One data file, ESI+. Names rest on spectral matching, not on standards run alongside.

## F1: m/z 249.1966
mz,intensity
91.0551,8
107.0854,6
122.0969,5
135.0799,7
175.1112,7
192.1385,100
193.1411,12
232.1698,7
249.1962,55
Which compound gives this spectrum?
Likely formula C15H24N2O ([M+H]+, ion C15H25N2O+). It comes off at 1.3 min.
Fragment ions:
- m/z 91.0551 C7H7+ (loss of C8H18N2O)
- m/z 107.0854 C8H11+ (loss of C7H14N2O)
- m/z 122.0969 C8H12N+ (loss of C7H13NO)
- m/z 135.0799 C9H11O+ (loss of C6H14N2)
- m/z 175.1112 C12H15O+ (loss of C3H10N2)
- m/z 192.1385 C12H18NO+ (loss of C3H7N)
- m/z 232.1698 C15H22NO+ (loss of NH3)
- m/z 249.1962 C15H25N2O+ precursor

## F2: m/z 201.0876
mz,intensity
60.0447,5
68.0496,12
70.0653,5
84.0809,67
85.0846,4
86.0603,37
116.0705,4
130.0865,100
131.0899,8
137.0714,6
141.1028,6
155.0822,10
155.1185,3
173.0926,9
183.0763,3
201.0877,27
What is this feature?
Likely formula C8H12N2O4 ([M+H]+, ion C8H13N2O4+). It comes off at 1.4 min.
Fragment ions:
- m/z 60.0447 C2H6NO+ (loss of C6H7NO3)
- m/z 68.0496 C4H6N+ (loss of C4H7NO4)
- m/z 70.0653 C4H8N+ (loss of C4H5NO4)
- m/z 84.0809 C5H10N+ (loss of C3H3NO4)
- m/z 86.0603 C4H8NO+ (loss of C4H5NO3)
- m/z 130.0865 C6H12NO2+ (loss of C2HNO2)
- m/z 137.0714 C7H9N2O+ (loss of CH2O2 + H2O)
- m/z 155.0822 C7H11N2O2+ (loss of CH2O2)
- m/z 173.0926 C7H13N2O3+ (loss of CO)
- m/z 201.0877 C8H13N2O4+ precursor
Chance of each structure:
- O=C1C(CO)N=C(O)C2CC(O)CN12 as [M+H]+: 0.20
- Hydroxyprolyl-Serine, O=C(O)C(CO)NC(=O)C1CC(O)CN1 as [M+H-H2O]+: 0.09
- O=C1C(CO)NC(=O)C2(O)CCCN12 as [M+H]+ (in silico): 0.07
- NC1COC2CCC(C(=O)O)N2C1=O as [M+H]+: 0.03
- other: 0.61

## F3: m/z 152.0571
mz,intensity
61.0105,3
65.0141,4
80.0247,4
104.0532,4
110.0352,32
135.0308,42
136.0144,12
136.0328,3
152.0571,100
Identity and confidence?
The ion is C5H6N5O+. Class: Imidazopyrimidines. It comes off at 1.4 min.
Fragment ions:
- m/z 65.0141 C3HN2+ (loss of C2H5N3O)
- m/z 80.0247 C3H2N3+ (loss of C2H4N2O)
- m/z 110.0352 C4H4N3O+ (loss of CH2N2)
- m/z 135.0308 C5H3N4O+ (loss of NH3)
- m/z 152.0571 C5H6N5O+ precursor

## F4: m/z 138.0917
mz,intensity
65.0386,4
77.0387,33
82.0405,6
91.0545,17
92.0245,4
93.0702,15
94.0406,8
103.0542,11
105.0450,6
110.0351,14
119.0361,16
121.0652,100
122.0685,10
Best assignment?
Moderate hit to Tyramine, c1cc(O)ccc1CCN; C8H11NO as [M+H]+. The formula is firmer than the structure. The isomer Phenylethanolamine (NCC(O)c1ccccc1) fits about as well. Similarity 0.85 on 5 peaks. It comes off at 1.9 min.
Fragment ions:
- m/z 77.0387 C6H5+ (loss of C2H7NO)
- m/z 91.0545 C7H7+ (loss of CH5NO)
- m/z 93.0702 C7H9+ (loss of CH3NO)
- m/z 103.0542 C8H7+ (loss of H2O + NH3)
- m/z 121.0652 C8H9O+ (loss of NH3)

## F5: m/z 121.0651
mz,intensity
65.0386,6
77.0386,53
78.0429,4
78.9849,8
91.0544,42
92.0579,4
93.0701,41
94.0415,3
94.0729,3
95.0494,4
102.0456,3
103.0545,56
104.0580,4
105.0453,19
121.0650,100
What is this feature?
The ion is C8H9O+. Co-elutes with F4, which gives this ion as a fragment: possibly formed in the source. It comes off at 2.0 min.
Fragment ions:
- m/z 65.0386 C5H5+ (loss of C3H4O)
- m/z 77.0386 C6H5+ (loss of C2H4O)
- m/z 91.0544 C7H7+ (loss of CH2O)
- m/z 93.0701 C7H9+ (loss of CO)
- m/z 95.0494 C6H7O+ (loss of C2H2)
- m/z 103.0545 C8H7+ (loss of H2O)
- m/z 121.0650 C8H9O+ precursor

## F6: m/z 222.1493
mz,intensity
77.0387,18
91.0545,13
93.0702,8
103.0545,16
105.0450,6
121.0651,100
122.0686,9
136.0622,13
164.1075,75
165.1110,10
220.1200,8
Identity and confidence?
The ion is C13H20NO2+. It comes off at 5.7 min.
Fragment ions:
- m/z 77.0387 C6H5+ (loss of C7H15NO2)
- m/z 91.0545 C7H7+ (loss of C6H13NO2)
- m/z 93.0702 C7H9+ (loss of C6H11NO2)
- m/z 103.0545 C8H7+ (loss of C5H13NO2)
- m/z 121.0651 C8H9O+ (loss of C5H11NO)
- m/z 164.1075 C10H14NO+ (loss of C3H6O)

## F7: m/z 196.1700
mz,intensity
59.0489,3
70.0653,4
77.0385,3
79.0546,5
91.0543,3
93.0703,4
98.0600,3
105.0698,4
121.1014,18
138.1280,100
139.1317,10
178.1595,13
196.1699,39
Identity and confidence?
The ion is C12H22NO+. It comes off at 6.1 min.
Fragment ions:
- m/z 79.0546 C6H7+ (loss of C6H15NO)
- m/z 93.0703 C7H9+ (loss of C5H13NO)
- m/z 121.1014 C9H13+ (loss of C3H9NO)
- m/z 138.1280 C9H16N+ (loss of C3H6O)
- m/z 178.1595 C12H20N+ (loss of H2O)
- m/z 196.1699 C12H22NO+ precursor

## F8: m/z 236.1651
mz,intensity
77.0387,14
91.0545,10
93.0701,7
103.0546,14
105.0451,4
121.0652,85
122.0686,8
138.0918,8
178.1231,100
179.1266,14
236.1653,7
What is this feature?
Likely formula C14H21NO2 ([M+H]+, ion C14H22NO2+). It comes off at 6.1 min.
Fragment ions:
- m/z 77.0387 C6H5+ (loss of C8H17NO2)
- m/z 91.0545 C7H7+ (loss of C7H15NO2)
- m/z 93.0701 C7H9+ (loss of C7H13NO2)
- m/z 103.0546 C8H7+ (loss of C6H15NO2)
- m/z 121.0652 C8H9O+ (loss of C6H13NO)
- m/z 138.0918 C8H12NO+ (loss of C6H10O)
- m/z 178.1231 C11H16NO+ (loss of C3H6O)
- m/z 236.1653 C14H22NO2+ precursor

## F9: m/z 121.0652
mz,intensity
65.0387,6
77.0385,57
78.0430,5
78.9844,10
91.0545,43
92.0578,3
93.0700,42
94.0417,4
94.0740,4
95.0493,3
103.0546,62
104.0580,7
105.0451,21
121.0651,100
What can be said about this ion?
The ion is C8H9O+. Possibly an in-source product of F8. It comes off at 6.1 min.
Fragment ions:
- m/z 65.0387 C5H5+ (loss of C3H4O)
- m/z 77.0385 C6H5+ (loss of C2H4O)
- m/z 91.0545 C7H7+ (loss of CH2O)
- m/z 93.0700 C7H9+ (loss of CO)
- m/z 95.0493 C6H7O+ (loss of C2H2)
- m/z 103.0546 C8H7+ (loss of H2O)
- m/z 121.0651 C8H9O+ precursor

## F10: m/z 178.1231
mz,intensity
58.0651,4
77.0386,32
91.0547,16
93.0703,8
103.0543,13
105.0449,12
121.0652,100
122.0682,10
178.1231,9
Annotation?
The ion is C11H16NO+. It comes off at 6.1 min.
Fragment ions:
- m/z 77.0386 C6H5+ (loss of C5H11NO)
- m/z 91.0547 C7H7+ (loss of C4H9NO)
- m/z 93.0703 C7H9+ (loss of C4H7NO)
- m/z 103.0543 C8H7+ (loss of C3H9NO)
- m/z 121.0652 C8H9O+ (loss of C3H7N)
- m/z 178.1231 C11H16NO+ precursor

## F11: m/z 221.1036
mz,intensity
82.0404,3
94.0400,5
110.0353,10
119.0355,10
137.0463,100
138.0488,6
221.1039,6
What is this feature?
Likely formula C10H12N4O2 ([M+H]+, ion C10H13N4O2+). It comes off at 6.2 min.
Fragment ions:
- m/z 94.0400 C4H4N3+ (loss of C6H9NO2)
- m/z 110.0353 C4H4N3O+ (loss of C6H9NO)
- m/z 119.0355 C5H3N4+ (loss of C5H10O2)
- m/z 137.0463 C5H5N4O+ (loss of C5H8O)
- m/z 221.1039 C10H13N4O2+ precursor
Chance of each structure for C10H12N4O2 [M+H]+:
- 2-(6-oxo-1H-purin-9-yl)pentanal, CCCC(C=O)n1cnc2c(=O)[nH]cnc21: 0.28
- 9-[(E)-4-hydroxy-3-methylbut-2-enyl]-1H-purin-6-one, CC(=CCn1cnc2c(=O)[nH]cnc21)CO: 0.13
- 2-(6-oxo-1H-purin-7-yl)pentanal, CCCC(C=O)n1cnc2nc[nH]c(=O)c21: 0.09
- 9-(4-oxopentan-2-yl)-1H-purin-6-one, CC(=O)CC(C)n1cnc2c(=O)[nH]cnc21: 0.07
- 7-(4-oxopentan-2-yl)-1H-purin-6-one, CC(=O)CC(C)n1cnc2nc[nH]c(=O)c21: 0.05
- other: 0.38

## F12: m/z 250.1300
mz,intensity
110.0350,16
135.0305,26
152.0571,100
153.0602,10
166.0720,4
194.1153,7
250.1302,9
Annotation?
Likely formula C11H15N5O2 ([M+H]+, ion C11H16N5O2+). Class: Imidazopyrimidines. It comes off at 6.3 min.
Fragment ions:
- m/z 110.0350 C4H4N3O+ (loss of C7H12N2O)
- m/z 135.0305 C5H3N4O+ (loss of C6H13NO)
- m/z 152.0571 C5H6N5O+ (loss of C6H10O)
- m/z 250.1302 C11H16N5O2+ precursor

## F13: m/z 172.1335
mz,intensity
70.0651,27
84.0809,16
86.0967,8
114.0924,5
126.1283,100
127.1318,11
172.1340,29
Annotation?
The ion is C9H18NO2+. Class: Carboxylic acids and derivatives. It comes off at 6.4 min.
Fragment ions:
- m/z 70.0651 C4H8N+ (loss of C5H10O2)
- m/z 84.0809 C5H10N+ (loss of C4H8O2)
- m/z 86.0967 C5H12N+ (loss of C4H6O2)
- m/z 114.0924 C6H12NO+ (loss of C3H6O)
- m/z 126.1283 C8H16N+ (loss of CH2O2)
- m/z 172.1340 C9H18NO2+ precursor

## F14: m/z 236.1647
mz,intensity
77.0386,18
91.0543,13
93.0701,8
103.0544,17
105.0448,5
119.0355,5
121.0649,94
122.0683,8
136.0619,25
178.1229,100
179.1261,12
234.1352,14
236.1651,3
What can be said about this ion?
Likely formula C14H21NO2 ([M+H]+, ion C14H22NO2+). It comes off at 6.6 min.
Fragment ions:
- m/z 77.0386 C6H5+ (loss of C8H17NO2)
- m/z 91.0543 C7H7+ (loss of C7H15NO2)
- m/z 93.0701 C7H9+ (loss of C7H13NO2)
- m/z 103.0544 C8H7+ (loss of C6H15NO2)
- m/z 121.0649 C8H9O+ (loss of C6H13NO)
- m/z 178.1229 C11H16NO+ (loss of C3H6O)
- m/z 236.1651 C14H22NO2+ precursor

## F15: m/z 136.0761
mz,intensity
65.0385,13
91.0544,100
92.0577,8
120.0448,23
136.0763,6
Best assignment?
The ion is C8H10NO+. It comes off at 6.7 min.
Fragment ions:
- m/z 65.0385 C5H5+ (loss of C3H5NO)
- m/z 91.0544 C7H7+ (loss of CH3NO)
- m/z 120.0448 C7H6NO+ (loss of CH4)
- m/z 136.0763 C8H10NO+ precursor

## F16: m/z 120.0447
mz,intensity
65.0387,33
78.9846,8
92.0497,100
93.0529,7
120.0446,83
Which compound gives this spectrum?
The ion is C7H6NO+. It comes off at 6.7 min.
Fragment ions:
- m/z 65.0387 C5H5+ (loss of C2HNO)
- m/z 92.0497 C6H6N+ (loss of CO)
- m/z 120.0446 C7H6NO+ precursor

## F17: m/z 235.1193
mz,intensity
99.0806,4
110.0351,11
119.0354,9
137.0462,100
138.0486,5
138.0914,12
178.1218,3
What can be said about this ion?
Likely formula C11H14N4O2 ([M+H]+, ion C11H15N4O2+). Class: Imidazopyrimidines. It comes off at 7.0 min.
Fragment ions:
- m/z 99.0806 C6H11O+ (loss of C5H4N4O)
- m/z 110.0351 C4H4N3O+ (loss of C7H11NO)
- m/z 119.0354 C5H3N4+ (loss of C6H12O2)
- m/z 137.0462 C5H5N4O+ (loss of C6H10O)
- m/z 138.0914 C8H12NO+ (loss of C3H3N3O)

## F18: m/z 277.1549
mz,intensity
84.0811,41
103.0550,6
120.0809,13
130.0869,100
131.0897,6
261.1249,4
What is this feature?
Likely formula C15H20N2O3 ([M+H]+, ion C15H21N2O3+). Class: Carboxylic acids and derivatives. It comes off at 7.3 min.
Fragment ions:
- m/z 84.0811 C5H10N+ (loss of C10H11NO3)
- m/z 103.0550 C8H7+ (loss of C7H14N2O3)
- m/z 120.0809 C8H10N+ (loss of C7H11NO3)
- m/z 130.0869 C6H12NO2+ (loss of C9H9NO)
Chance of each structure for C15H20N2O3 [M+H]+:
- NC(Cc1ccccc1)C(=O)N1CCCCC1C(=O)O: 0.06
- CC1(C(=O)O)CCCN1C(=O)C(N)Cc1ccccc1: 0.05
- CC(C(=O)O)N1C(=O)C(Cc2ccccc2)NC1(C)C: 0.04
- other: 0.85

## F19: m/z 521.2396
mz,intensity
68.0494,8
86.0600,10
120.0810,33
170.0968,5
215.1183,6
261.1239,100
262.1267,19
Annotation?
The ion is C28H33N4O6+. It comes off at 7.3 min.
Fragment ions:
- m/z 68.0494 C4H6N+
- m/z 86.0600 C4H8NO+
- m/z 120.0810 C8H10N+
- m/z 170.0968 C12H12N+
- m/z 215.1183 C13H15N2O+
- m/z 261.1239 C14H17N2O3+

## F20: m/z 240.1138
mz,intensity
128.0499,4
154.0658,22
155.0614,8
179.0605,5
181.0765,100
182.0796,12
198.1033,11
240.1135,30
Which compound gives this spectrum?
Likely formula C14H13N3O ([M+H]+, ion C14H14N3O+). It comes off at 7.6 min.
Fragment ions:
- m/z 154.0658 C11H8N+ (loss of C3H6N2O)
- m/z 155.0614 C10H7N2+ (loss of C4H7NO)
- m/z 179.0605 C12H7N2+ (loss of C2H7NO)
- m/z 181.0765 C12H9N2+ (loss of C2H5NO)
- m/z 198.1033 C12H12N3+ (loss of C2H2O)
- m/z 240.1135 C14H14N3O+ precursor
Chance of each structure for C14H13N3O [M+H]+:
- CC(=O)NCc1nccc2c1[nH]c1ccccc12 (in silico): 0.17
- N-[3-(5-cyano-1H-indol-3-yl)prop-2-enyl]acetamide, CC(=O)NCC=Cc1c[nH]c2ccc(C#N)cc12: 0.04
- other: 0.79

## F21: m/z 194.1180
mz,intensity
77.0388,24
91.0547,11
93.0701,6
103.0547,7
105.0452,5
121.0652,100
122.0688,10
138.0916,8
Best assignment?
The ion is C11H16NO2+. Class: Phenols. It comes off at 7.7 min.
Fragment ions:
- m/z 77.0388 C6H5+ (loss of C5H11NO2)
- m/z 91.0547 C7H7+ (loss of C4H9NO2)
- m/z 93.0701 C7H9+ (loss of C4H7NO2)
- m/z 103.0547 C8H7+ (loss of C3H9NO2)
- m/z 121.0652 C8H9O+ (loss of C3H7NO)
- m/z 138.0916 C8H12NO+ (loss of C3H4O)

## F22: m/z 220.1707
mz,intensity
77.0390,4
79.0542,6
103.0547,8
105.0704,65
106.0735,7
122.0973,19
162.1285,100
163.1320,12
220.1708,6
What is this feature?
Likely formula C14H21NO ([M+H]+, ion C14H22NO+). Class: Benzene and substituted derivatives. It comes off at 7.7 min.
Fragment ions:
- m/z 79.0542 C6H7+ (loss of C8H15NO)
- m/z 103.0547 C8H7+ (loss of C6H15NO)
- m/z 105.0704 C8H9+ (loss of C6H13NO)
- m/z 122.0973 C8H12N+ (loss of C6H10O)
- m/z 162.1285 C11H16N+ (loss of C3H6O)
- m/z 220.1708 C14H22NO+ precursor
Chance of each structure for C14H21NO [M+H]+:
- CC(=O)CC(C)(C)NCCc1ccccc1 (in silico): 0.22
- other: 0.78

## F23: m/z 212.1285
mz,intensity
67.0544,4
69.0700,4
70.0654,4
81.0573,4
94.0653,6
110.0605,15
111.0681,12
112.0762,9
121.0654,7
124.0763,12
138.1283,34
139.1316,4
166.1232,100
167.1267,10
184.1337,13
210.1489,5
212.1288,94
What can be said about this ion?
Likely formula C11H17NO3 ([M+H]+, ion C11H18NO3+). Class: Carboxylic acids and derivatives. It comes off at 8.3 min.
Fragment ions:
- m/z 67.0544 C5H7+ (loss of C6H11NO3)
- m/z 70.0654 C4H8N+ (loss of C7H10O3)
- m/z 94.0653 C6H8N+ (loss of C5H10O3)
- m/z 110.0605 C6H8NO+ (loss of C5H10O2)
- m/z 112.0762 C6H10NO+ (loss of C5H8O2)
- m/z 121.0654 C8H9O+ (loss of C3H9NO2)
- m/z 124.0763 C7H10NO+ (loss of C4H8O2)
- m/z 138.1283 C9H16N+ (loss of C2H2O3)
- m/z 166.1232 C10H16NO+ (loss of CH2O2)
- m/z 184.1337 C10H18NO2+ (loss of CO)
- m/z 212.1288 C11H18NO3+ precursor

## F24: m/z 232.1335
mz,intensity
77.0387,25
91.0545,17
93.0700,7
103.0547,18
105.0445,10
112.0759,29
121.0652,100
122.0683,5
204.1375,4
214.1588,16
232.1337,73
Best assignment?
The ion is C14H18NO2+. It comes off at 8.7 min.
Fragment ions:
- m/z 77.0387 C6H5+ (loss of C8H13NO2)
- m/z 91.0545 C7H7+ (loss of C7H11NO2)
- m/z 93.0700 C7H9+ (loss of C7H9NO2)
- m/z 103.0547 C8H7+ (loss of C6H11NO2)
- m/z 112.0759 C6H10NO+ (loss of C8H8O)
- m/z 121.0652 C8H9O+ (loss of C6H9NO)
- m/z 232.1337 C14H18NO2+ precursor

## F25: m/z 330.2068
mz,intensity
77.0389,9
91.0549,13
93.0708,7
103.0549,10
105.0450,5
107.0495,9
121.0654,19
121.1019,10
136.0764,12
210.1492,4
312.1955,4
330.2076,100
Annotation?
The ion is C20H28NO3+. It comes off at 9.0 min.
Fragment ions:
- m/z 77.0389 C6H5+
- m/z 91.0549 C7H7+
- m/z 93.0708 C7H9+
- m/z 103.0549 C8H7+
- m/z 107.0495 C7H7O+
- m/z 121.0654 C8H9O+
- m/z 121.1019 C9H13+
- m/z 136.0764 C8H10NO+ (loss of C12H18O2)
- m/z 210.1492 C12H20NO2+ (loss of C8H8O)
- m/z 312.1955 C20H26NO2+ (loss of H2O)
- m/z 330.2076 C20H28NO3+ precursor

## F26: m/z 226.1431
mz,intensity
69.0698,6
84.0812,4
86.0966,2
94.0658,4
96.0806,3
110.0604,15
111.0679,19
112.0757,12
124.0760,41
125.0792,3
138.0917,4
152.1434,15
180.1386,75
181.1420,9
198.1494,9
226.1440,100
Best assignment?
Likely formula C12H19NO3 ([M+H]+, ion C12H20NO3+). Class: Carboxylic acids and derivatives. It comes off at 9.4 min.
Fragment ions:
- m/z 69.0698 C5H9+ (loss of C7H11NO3)
- m/z 84.0812 C5H10N+ (loss of C7H10O3)
- m/z 94.0658 C6H8N+ (loss of C6H12O3)
- m/z 96.0806 C6H10N+ (loss of C6H10O3)
- m/z 110.0604 C6H8NO+ (loss of C6H12O2)
- m/z 112.0757 C6H10NO+ (loss of C6H10O2)
- m/z 124.0760 C7H10NO+ (loss of C5H10O2)
- m/z 138.0917 C8H12NO+ (loss of C4H8O2)
- m/z 152.1434 C10H18N+ (loss of C2H2O3)
- m/z 180.1386 C11H18NO+ (loss of CH2O2)
- m/z 198.1494 C11H20NO2+ (loss of CO)
- m/z 226.1440 C12H20NO3+ precursor

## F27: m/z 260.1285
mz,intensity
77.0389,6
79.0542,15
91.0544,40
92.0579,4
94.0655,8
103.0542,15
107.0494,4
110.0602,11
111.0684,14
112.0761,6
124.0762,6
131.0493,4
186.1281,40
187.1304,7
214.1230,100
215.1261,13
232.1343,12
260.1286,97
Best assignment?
Likely formula C15H17NO3 ([M+H]+, ion C15H18NO3+). Class: Carboxylic acids and derivatives. It comes off at 9.5 min.
Fragment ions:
- m/z 77.0389 C6H5+ (loss of C9H13NO3)
- m/z 79.0542 C6H7+ (loss of C9H11NO3)
- m/z 91.0544 C7H7+ (loss of C8H11NO3)
- m/z 94.0655 C6H8N+ (loss of C9H10O3)
- m/z 103.0542 C8H7+ (loss of C7H11NO3)
- m/z 107.0494 C7H7O+ (loss of C8H11NO2)
- m/z 110.0602 C6H8NO+ (loss of C9H10O2)
- m/z 112.0761 C6H10NO+ (loss of C9H8O2)
- m/z 124.0762 C7H10NO+ (loss of C8H8O2)
- m/z 131.0493 C9H7O+ (loss of C6H11NO2)
- m/z 186.1281 C13H16N+ (loss of C2H2O3)
- m/z 214.1230 C14H16NO+ (loss of CH2O2)
- m/z 232.1343 C14H18NO2+ (loss of CO)
- m/z 260.1286 C15H18NO3+ precursor

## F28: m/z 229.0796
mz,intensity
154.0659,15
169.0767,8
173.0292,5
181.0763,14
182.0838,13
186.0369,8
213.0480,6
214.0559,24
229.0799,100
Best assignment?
Likely formula C13H12N2S ([M+H]+, ion C13H13N2S+). It comes off at 9.7 min.
Fragment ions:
- m/z 154.0659 C11H8N+ (loss of C2H5NS)
- m/z 169.0767 C11H9N2+ (loss of C2H4S)
- m/z 173.0292 C10H7NS+•
- m/z 181.0763 C12H9N2+ (loss of CH4S)
- m/z 182.0838 C12H10N2+•
- m/z 186.0369 C11H8NS+ (loss of C2H5N)
- m/z 213.0480 C12H9N2S+ (loss of CH4)
- m/z 214.0559 C12H10N2S+•
- m/z 229.0799 C13H13N2S+ precursor
Chance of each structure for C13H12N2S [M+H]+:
- 1-methyl-4-methylthio-beta-carboline, CSc1cnc(C)c2[nH]c3ccccc3c12: 0.23
- other: 0.77

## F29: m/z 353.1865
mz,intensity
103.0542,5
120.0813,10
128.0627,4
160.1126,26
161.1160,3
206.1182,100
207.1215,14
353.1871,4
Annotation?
Likely formula C21H24N2O3 ([M+H]+, ion C21H25N2O3+). Class: Carboxylic acids and derivatives. It comes off at 10.5 min.
Fragment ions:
- m/z 103.0542 C8H7+
- m/z 120.0813 C8H10N+
- m/z 160.1126 C11H14N+ (loss of C10H11NO3)
- m/z 206.1182 C12H16NO2+ (loss of C9H9NO)
- m/z 353.1871 C21H25N2O3+ precursor
Chance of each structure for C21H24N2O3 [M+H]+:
- NC(Cc1ccccc1)C(=O)N1CCC(C(=O)O)(c2ccccc2)CC1 (in silico): 0.14
- CC1(C)NC(Cc2ccccc2)C(=O)N1C(Cc1ccccc1)C(=O)O: 0.04
- other: 0.82

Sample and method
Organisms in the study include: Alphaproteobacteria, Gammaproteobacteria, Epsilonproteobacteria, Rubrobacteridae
MS platform: maXis
Sample metadata: extract: acetone extract of biomass; method: C18 reversed phase, positive ESI, maXis QToF; material: bacterial cells
Dataset: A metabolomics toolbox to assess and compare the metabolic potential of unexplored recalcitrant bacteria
